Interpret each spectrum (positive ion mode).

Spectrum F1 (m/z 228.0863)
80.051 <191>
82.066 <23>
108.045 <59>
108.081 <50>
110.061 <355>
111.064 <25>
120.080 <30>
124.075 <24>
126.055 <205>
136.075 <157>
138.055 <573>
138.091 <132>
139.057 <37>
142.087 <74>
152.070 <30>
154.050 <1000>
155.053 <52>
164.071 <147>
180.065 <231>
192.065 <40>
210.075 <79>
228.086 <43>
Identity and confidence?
Ion formula C10H14NO5+; adduct and structure open. Estimated probability 0.99. Retention 21 s.
Fragment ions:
108.045 C6H6NO+
108.081 C7H10N+
110.061 C6H8NO+
126.055 C6H8NO2+
136.075 C8H10NO+ loss of C2H4O4
138.055 C7H8NO2+ loss of C3H6O3
138.091 C8H12NO+ loss of C2H2O4
142.087 C7H12NO2+ loss of C3H2O3
154.050 C7H8NO3+ loss of C3H6O2
164.071 C9H10NO2+ loss of CH2O2 + H2O
180.065 C9H10NO3+ loss of CH4O2
192.065 C10H10NO3+ loss of 2 H2O
228.086 precursor

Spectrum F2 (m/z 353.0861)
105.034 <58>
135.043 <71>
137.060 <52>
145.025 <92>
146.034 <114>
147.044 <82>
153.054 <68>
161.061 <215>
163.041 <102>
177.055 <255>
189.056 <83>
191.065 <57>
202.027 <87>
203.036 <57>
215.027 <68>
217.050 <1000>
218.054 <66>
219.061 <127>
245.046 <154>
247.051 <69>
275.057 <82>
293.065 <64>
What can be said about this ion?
Unassigned. Retention 50 s.

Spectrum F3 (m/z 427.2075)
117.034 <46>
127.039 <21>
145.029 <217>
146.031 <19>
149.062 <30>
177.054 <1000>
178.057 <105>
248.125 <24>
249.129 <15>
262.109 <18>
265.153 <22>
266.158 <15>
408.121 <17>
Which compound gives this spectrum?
Likely formula C20H30N2O8 ([M+H]+, ion C20H31N2O8+). Likely class: Cinnamic acids and derivatives. Estimated probability 0.93. Retention 50 s.
Possible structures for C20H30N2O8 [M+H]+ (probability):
COc1cc(C=CC(=O)NCCCCNCC(=O)C(O)C(O)C(O)CO)ccc1O (in silico), p=0.21
other, p=0.79
Fragment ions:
117.034 C8H5O+
145.029 C9H5O2+
177.054 C10H9O3+

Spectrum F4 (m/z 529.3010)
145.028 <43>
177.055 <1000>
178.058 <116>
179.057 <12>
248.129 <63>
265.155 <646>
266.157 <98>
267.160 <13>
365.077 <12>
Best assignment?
Ion formula C28H41N4O6+; adduct and structure open. Likely class: Cinnamic acids and derivatives. Estimated probability 0.99. Retention 68 s.
Fragment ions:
145.028 C9H5O2+
177.055 C10H9O3+
248.129 C14H18NO3+
265.155 C14H21N2O3+

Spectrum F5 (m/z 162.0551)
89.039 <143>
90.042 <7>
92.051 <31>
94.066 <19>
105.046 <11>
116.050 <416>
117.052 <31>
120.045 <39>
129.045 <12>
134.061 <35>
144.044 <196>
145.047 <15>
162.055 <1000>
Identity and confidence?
Likely formula C9H7NO2 ([M+H]+, ion C9H8NO2+). Likely class: Quinolines and derivatives. Estimated probability 1.00. Retention 72 s.
Fragment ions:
89.039 C7H5+ loss of C2H3NO2
116.050 C8H6N+ loss of CH2O2
120.045 C7H6NO+ loss of C2H2O
134.061 C8H8NO+ loss of CO
144.044 C9H6NO+ loss of H2O
162.055 precursor

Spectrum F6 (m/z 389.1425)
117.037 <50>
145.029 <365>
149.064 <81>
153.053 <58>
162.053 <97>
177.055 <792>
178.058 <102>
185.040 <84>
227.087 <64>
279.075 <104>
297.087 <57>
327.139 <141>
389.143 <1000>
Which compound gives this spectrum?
Unknown. Retention 76 s.

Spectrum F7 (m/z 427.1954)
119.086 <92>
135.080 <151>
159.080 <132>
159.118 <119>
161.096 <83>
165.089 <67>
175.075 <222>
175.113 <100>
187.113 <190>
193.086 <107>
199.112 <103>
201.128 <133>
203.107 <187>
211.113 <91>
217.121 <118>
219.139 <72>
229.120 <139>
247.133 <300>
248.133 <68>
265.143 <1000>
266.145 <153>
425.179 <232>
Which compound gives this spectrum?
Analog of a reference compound (CC(C=CC1(O)C2(C)COC1(C)CC(OC1OC(CO)C(O)C(O)C1O)C2)=CC(=O)O); mass difference -18.0106, -H2O. That gives C21H31O9+. Treat the relationship as a lead only. Retention 96 s.
Fragment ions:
119.086 C9H11+
135.080 C9H11O+
159.080 C11H11O+
159.118 C12H15+
161.096 C11H13O+
175.075 C11H11O2+
193.086 C11H13O3+
199.112 C14H15O+
201.128 C14H17O+
211.113 C15H15O+
247.133 C15H19O3+
265.143 C15H21O4+

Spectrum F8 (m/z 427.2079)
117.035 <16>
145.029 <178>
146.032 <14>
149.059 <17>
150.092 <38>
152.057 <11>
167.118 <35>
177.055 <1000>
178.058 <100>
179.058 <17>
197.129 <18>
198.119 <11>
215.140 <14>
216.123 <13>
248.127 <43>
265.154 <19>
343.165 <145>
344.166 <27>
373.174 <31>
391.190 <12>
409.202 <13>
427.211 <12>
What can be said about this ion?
Likely formula C20H30N2O8 ([M+H]+, ion C20H31N2O8+). Likely class: Cinnamic acids and derivatives. Estimated probability 0.95. Retention 115 s.
Possible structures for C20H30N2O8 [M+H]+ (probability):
COc1cc(C=CC(=O)NCCCCNCC(=O)C(O)C(O)C(O)CO)ccc1O (in silico), p=0.21
other, p=0.79
Fragment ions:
145.029 C9H5O2+
177.055 C10H9O3+
343.165 C19H23N2O4+ loss of CH8O4
427.211 precursor

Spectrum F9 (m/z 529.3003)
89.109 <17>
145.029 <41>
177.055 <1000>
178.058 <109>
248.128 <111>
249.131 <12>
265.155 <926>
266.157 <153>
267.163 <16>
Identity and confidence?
Ion formula C28H41N4O6+; adduct and structure open. Likely class: Cinnamic acids and derivatives. Estimated probability 0.99. Retention 115 s.
Fragment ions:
145.029 C9H5O2+
177.055 C10H9O3+
248.128 C14H18NO3+
265.155 C14H21N2O3+

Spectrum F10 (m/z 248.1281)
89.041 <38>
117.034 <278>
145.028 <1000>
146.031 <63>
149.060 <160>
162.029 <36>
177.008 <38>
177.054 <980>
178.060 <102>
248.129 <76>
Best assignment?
Ion formula C14H18NO3+; adduct and structure open. Likely class: Cinnamic acids and derivatives. Estimated probability 1.00. Retention 118 s.
Fragment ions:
117.034 C8H5O+
145.028 C9H5O2+
149.060 C9H9O2+ loss of C5H9NO
177.054 C10H9O3+ loss of C4H9N
248.129 precursor

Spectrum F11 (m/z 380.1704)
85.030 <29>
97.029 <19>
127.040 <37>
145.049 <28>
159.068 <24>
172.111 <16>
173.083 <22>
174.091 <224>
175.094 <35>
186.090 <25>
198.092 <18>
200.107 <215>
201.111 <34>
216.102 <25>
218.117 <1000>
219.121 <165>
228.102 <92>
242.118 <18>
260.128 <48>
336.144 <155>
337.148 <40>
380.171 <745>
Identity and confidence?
Likely formula C19H25NO7 ([M+H]+, ion C19H26NO7+). Estimated probability 0.97. Retention 160 s.
Fragment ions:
174.091 C11H12NO+
200.107 C13H14NO+
218.117 C13H16NO2+
228.102 C14H14NO2+
260.128 C15H18NO3+
336.144 C17H22NO6+ loss of C2H4O
380.171 precursor

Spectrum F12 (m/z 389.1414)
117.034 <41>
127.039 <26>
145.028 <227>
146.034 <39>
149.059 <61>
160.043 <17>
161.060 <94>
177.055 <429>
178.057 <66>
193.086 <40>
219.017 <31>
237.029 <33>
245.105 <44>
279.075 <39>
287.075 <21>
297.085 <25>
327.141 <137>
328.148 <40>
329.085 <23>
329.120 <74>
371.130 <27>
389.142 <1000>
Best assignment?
Likely formula C15H26O10 ([M+Na]+, ion C15H26NaO10+). Estimated probability 0.96. Retention 162 s.
Possible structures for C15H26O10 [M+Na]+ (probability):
CC(C)OC1OC(COC(=O)CC(C)(O)CC(=O)O)C(O)C(O)C1O, p=0.21
CC(C)OC1OC(CO)C(OC(=O)CC(C)(O)CC(=O)O)C(O)C1O, p=0.05
other, p=0.74
Fragment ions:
117.034 C8H5O+
127.039 C6H7O3+
145.028 C9H5O2+
149.059 C9H9O2+
161.060 C10H9O2+
177.055 C10H9O3+
193.086 C11H13O3+
287.075 C12H15O8+
327.141 C14H24NaO7+ loss of CH2O3
329.085 C12H18NaO9+ loss of C3H8O
329.120 C13H22NaO8+ loss of C2H4O2
371.130 C15H24NaO9+ loss of H2O
389.142 precursor

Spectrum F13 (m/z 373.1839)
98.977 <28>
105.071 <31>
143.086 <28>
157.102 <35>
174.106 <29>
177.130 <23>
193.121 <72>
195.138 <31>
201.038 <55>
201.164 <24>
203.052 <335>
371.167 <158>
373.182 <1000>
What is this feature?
Likely formula C16H30O8 ([M+Na]+, ion C16H30NaO8+). Likely class: Fatty Acyls. Estimated probability 0.95. Retention 168 s.
Fragment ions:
143.086 C11H11+
157.102 C12H13+
195.138 C12H19O2+
201.038 C6H10NaO6+
201.164 C15H21+
203.052 C6H12NaO6+
373.182 precursor

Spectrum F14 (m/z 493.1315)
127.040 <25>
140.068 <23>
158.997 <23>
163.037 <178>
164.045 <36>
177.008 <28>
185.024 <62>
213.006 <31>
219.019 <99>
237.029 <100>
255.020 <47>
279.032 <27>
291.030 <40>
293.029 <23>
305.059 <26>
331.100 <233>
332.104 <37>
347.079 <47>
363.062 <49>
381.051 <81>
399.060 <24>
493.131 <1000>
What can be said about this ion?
Unknown. Retention 171 s.

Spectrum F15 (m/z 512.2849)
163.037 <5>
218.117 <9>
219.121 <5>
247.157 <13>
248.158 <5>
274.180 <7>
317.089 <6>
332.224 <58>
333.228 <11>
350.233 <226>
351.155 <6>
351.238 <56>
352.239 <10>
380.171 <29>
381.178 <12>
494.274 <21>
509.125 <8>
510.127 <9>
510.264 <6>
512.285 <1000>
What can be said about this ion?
Ion formula probably C26H42NO9+. Estimated probability 0.90. Retention 172 s.
Fragment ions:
332.224 C20H30NO3+
350.233 C20H32NO4+
380.171 C19H26NO7+
494.274 C26H40NO8+ loss of H2O
512.285 precursor

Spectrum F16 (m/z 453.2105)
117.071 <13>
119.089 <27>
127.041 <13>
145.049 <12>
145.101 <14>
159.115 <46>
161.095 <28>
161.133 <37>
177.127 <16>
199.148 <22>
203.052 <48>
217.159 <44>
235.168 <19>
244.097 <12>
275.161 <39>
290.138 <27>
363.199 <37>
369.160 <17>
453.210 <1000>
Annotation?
Likely formula C21H34O9 ([M+Na]+, ion C21H34NaO9+). Likely class: Prenol lipids. This ion alone may not settle the call. Estimated probability 0.90. Retention 174 s.
Fragment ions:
145.049 C6H9O4+
145.101 C11H13+
161.095 C9H14NaO+
161.133 C12H17+
177.127 C12H17O+
199.148 C15H19+
203.052 C6H12NaO6+
217.159 C15H21O+
235.168 C13H24NaO2+
453.210 precursor

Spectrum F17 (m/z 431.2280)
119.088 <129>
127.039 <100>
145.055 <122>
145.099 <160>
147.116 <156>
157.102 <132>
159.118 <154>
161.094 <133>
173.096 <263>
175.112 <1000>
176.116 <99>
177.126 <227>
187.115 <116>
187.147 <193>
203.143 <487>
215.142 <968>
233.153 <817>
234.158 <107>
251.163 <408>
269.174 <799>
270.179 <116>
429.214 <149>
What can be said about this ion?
Likely formula C21H34O9 ([M+H]+, ion C21H35O9+). Likely class: Prenol lipids. Estimated probability 0.98. Retention 174 s.
Fragment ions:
127.039 C6H7O3+
147.116 C11H15+
157.102 C12H13+
173.096 C12H13O+
175.112 C12H15O+
187.147 C14H19+
203.143 C14H19O+
215.142 C15H19O+
233.153 C15H21O2+
269.174 C15H25O4+

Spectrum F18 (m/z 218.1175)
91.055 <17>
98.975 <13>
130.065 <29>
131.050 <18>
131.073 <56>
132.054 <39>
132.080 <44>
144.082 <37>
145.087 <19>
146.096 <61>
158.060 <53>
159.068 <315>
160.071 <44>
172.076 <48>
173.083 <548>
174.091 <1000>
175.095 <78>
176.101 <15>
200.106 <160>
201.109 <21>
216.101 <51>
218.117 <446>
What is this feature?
Level 3: related to the [M]+ ion of Pycnarrhine, COc1cc2c(cc1O)C=[N+](C)CC2, with +C2H2 (+26.0157 Da). Ion formula C13H16NO2+. The scaffold is a hypothesis. Retention 178 s.
Fragment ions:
130.065 C9H8N+ loss of C4H8O2
131.050 C9H7O+ loss of C4H9NO
132.080 C9H10N+ loss of C4H6O2
146.096 C10H12N+ loss of C3H4O2
158.060 C10H8NO+ loss of C3H8O
159.068 C10H9NO+•
172.076 C11H10NO+ loss of C2H6O
173.083 C11H11NO+•
174.091 C11H12NO+ loss of C2H4O
218.117 precursor

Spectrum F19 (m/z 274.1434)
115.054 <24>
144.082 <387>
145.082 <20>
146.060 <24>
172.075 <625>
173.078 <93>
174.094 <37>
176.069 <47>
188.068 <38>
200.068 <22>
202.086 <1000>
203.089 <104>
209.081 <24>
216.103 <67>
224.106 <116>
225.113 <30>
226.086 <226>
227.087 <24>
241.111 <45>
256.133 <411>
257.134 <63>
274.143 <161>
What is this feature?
Likely formula C16H19NO3 ([M+H]+, ion C16H20NO3+). Likely class: Quinolines and derivatives. Estimated probability 0.93. Retention 196 s.
Possible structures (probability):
COc1c(CC2OC2(C)C)c(=O)n(C)c2ccccc12 as [M+H]+, p=0.14
Edulinine, COc1c(CC(O)C(C)(C)O)c(=O)n(C)c2ccccc12 as [M+H-H2O]+, p=0.11
Orijanone, COc1c(CC(=O)C(C)C)c(=O)n(C)c2ccccc12 as [M+H]+, p=0.11
COc1c2c(nc3c(C)cccc13)OC(C(C)(C)O)C2 as [M+H]+ (in silico), p=0.06
other, p=0.58
Fragment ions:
144.082 C10H10N+
172.075 C11H10NO+
202.086 C12H12NO2+ loss of C4H8O
216.103 C13H14NO2+ loss of C3H6O
226.086 C14H12NO2+ loss of C2H8O
256.133 C16H18NO2+ loss of H2O
274.143 precursor

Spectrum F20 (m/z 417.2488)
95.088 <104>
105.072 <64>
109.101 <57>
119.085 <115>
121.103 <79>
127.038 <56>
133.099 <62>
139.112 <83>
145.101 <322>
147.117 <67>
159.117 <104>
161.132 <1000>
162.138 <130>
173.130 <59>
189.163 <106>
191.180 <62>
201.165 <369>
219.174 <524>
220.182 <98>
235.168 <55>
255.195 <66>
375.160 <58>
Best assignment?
Likely formula C21H36O8 ([M+H]+, ion C21H37O8+). Likely class: Prenol lipids. Estimated probability 0.94. Retention 196 s.
Fragment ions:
109.101 C8H13+
119.085 C9H11+
139.112 C9H15O+
145.101 C11H13+
147.117 C11H15+
159.117 C12H15+
161.132 C12H17+
189.163 C14H21+
191.180 C14H23+
219.174 C15H23O+
255.195 C15H27O3+

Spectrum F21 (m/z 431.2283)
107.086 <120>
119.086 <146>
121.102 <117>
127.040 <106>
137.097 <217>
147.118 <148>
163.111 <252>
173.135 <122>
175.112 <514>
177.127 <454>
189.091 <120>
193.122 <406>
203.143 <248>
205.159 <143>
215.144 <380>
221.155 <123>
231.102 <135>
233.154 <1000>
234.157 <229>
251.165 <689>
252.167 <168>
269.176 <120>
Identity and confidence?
Likely formula C21H34O9 ([M+H]+, ion C21H35O9+). Likely class: Prenol lipids. Estimated probability 0.96. Retention 199 s.
Fragment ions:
107.086 C8H11+
119.086 C9H11+
121.102 C9H13+
137.097 C9H13O+
163.111 C11H15O+
175.112 C12H15O+
177.127 C12H17O+
189.091 C12H13O2+
193.122 C12H17O2+
203.143 C14H19O+
205.159 C14H21O+
215.144 C15H19O+
221.155 C14H21O2+
231.102 C14H15O3+
233.154 C15H21O2+
251.165 C15H23O3+
269.176 C15H25O4+

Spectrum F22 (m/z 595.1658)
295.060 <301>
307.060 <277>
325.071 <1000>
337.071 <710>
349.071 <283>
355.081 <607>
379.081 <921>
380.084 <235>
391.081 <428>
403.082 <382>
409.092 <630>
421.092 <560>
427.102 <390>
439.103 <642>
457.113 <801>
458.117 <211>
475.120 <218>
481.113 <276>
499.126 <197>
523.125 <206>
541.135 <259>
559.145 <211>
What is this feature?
Level 2: Vicenin 2 | C27H30O15 | [M+H]+ | c12oc(-c3ccc(O)cc3)cc(=O)c1c(O)c(C1OC(CO)C(O)C(O)C1O)c(O)c2C1OC(CO)C(O)C(O)C1O Alternative with the same formula: 5,7-dihydroxy-3-(4-hydroxyphenyl)-6,8-bis[3,4,5-trihydroxy-6-(hydroxymethyl)oxan-2-yl]chromen-4-one (O=c1c(-c2ccc(O)cc2)coc2c(C3OC(CO)C(O)C(O)C3O)c(O)c(C3OC(CO)C(O)C(O)C3O)c(O)c12). (Flavonoids). Retention 201 s.
Fragment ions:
295.060 C17H11O5+
307.060 C18H11O5+
325.071 C18H13O6+
337.071 C19H13O6+
355.081 C19H15O7+
427.102 C22H19O9+
457.113 C23H21O10+
481.113 C25H21O10+
499.126 C25H23O11+ loss of C2H8O4
523.125 C27H23O11+ loss of H8O4
541.135 C27H25O12+ loss of 3 H2O
559.145 C27H27O13+ loss of 2 H2O

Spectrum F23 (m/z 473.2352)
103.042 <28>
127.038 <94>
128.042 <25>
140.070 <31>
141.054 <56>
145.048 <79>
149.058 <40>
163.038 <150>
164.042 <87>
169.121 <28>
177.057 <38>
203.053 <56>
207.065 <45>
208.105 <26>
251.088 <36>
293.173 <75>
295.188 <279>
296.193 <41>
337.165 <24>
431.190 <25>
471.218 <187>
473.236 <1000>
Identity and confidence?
Unassigned. Retention 205 s.

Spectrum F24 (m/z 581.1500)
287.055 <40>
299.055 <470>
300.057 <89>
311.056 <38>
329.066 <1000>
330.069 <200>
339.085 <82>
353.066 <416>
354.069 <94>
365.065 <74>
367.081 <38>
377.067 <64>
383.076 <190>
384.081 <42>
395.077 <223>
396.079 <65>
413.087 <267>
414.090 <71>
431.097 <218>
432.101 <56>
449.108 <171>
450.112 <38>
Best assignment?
Ion formula C26H29O15+; adduct and structure open. Likely class: Flavonoids. Estimated probability 1.00. Retention 209 s.
Fragment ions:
299.055 C16H11O6+
329.066 C17H13O7+
339.085 C19H15O6+
353.066 C19H13O7+
383.076 C20H15O8+
413.087 C21H17O9+
431.097 C21H19O10+
449.108 C21H21O11+

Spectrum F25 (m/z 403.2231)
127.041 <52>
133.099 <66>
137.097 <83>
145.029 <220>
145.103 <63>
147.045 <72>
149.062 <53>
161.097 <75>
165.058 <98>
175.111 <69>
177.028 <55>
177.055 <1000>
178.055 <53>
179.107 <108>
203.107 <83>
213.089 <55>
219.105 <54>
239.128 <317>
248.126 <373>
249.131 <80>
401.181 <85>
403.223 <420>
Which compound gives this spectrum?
Unassigned. Retention 210 s.

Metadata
Source given for the study: food metagenome
Acquired on: maXis
Preparation in this study: Standard ethanol extraction; C18 reversed-phase UHPLC; Bruker maXis Impact QTOF, positive polarity data-dependent LC-MS/MS.
Study design: Global FoodOmics survey of fruit and vegetable metabolomes from many different foods, extracted with ethanol and profiled by untargeted LC-MS/MS. Each food item is a separate sample, with blanks and a standard mix as controls.
Sample metadata: method: dilution 5x; extract: ethanol; material: polluted orange outer skin, washed (unexposed to air)
Project: GFOP - Food - Plate16 fruit/veg
Repository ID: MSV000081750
